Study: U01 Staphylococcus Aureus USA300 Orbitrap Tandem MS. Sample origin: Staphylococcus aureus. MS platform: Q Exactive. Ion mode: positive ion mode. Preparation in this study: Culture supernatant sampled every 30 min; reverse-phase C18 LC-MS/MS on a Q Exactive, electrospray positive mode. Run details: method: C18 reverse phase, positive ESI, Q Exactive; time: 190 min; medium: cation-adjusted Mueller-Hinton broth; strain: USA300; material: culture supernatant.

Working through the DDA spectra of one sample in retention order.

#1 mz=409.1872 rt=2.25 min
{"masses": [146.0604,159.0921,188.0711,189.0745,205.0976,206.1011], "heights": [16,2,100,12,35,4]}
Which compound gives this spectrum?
Composition C22H25N4O4+; not identified further. Likely class: Indoles and derivatives.
Peak formulas, by exact mass: 205.0976 = C11H13N2O2+; 188.0711 = C11H10NO2+; 146.0604 = C9H8NO+
Candidates for C11H12N2O2 [2M+H]+, with the chance of each: 30% Tryptophan, NC(Cc1c[nH]c2ccccc12)C(=O)O; 70% something else

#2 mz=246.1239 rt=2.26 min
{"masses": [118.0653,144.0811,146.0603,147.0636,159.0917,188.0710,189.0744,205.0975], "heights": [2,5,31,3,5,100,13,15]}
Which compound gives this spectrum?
Ion C13H16N3O2+, likely [M+H]+ of C13H15N3O2; structure open. Likely class: Carboxylic acids and derivatives.
Peak formulas, by exact mass: 205.0975 = C11H13N2O2+ loss of C2H3N; 188.0710 = C11H10NO2+ loss of C2H6N2; 159.0917 = C10H11N2+ loss of C3H5NO2; 146.0603 = C9H8NO+ loss of C4H8N2O; 144.0811 = C10H10N+ loss of C3H6N2O2
Candidates for C13H15N3O2 [M+H]+, with the chance of each: 14% C=C(N)NC(Cc1c[nH]c2ccccc12)C(=O)O (in silico); 86% something else

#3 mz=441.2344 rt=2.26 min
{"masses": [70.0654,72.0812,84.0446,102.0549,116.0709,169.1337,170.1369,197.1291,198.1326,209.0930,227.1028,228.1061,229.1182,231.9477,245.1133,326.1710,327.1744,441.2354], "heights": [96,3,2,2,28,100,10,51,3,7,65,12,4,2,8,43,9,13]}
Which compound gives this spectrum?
Ion C20H33N4O7+, likely [M+H]+ of C20H32N4O7; structure open. Likely class: Polypeptides.
Peak formulas, by exact mass: 441.2354 = precursor; 326.1710 = C15H24N3O5+ loss of C5H9NO2; 245.1133 = C10H17N2O5+ loss of C10H16N2O2; 227.1028 = C10H15N2O4+; 209.0930 = C10H13N2O3+; 197.1291 = C10H17N2O2+; 169.1337 = C9H17N2O+; 116.0709 = C5H10NO2+; 70.0654 = C4H8N+
Candidates for C20H32N4O7 [M+H]+, with the chance of each: 22% CC(C)C(NC(=O)C1CCCN1)C(=O)NC(CCC(=O)O)C(=O)N1CCCC1C(=O)O (in silico); 78% something else
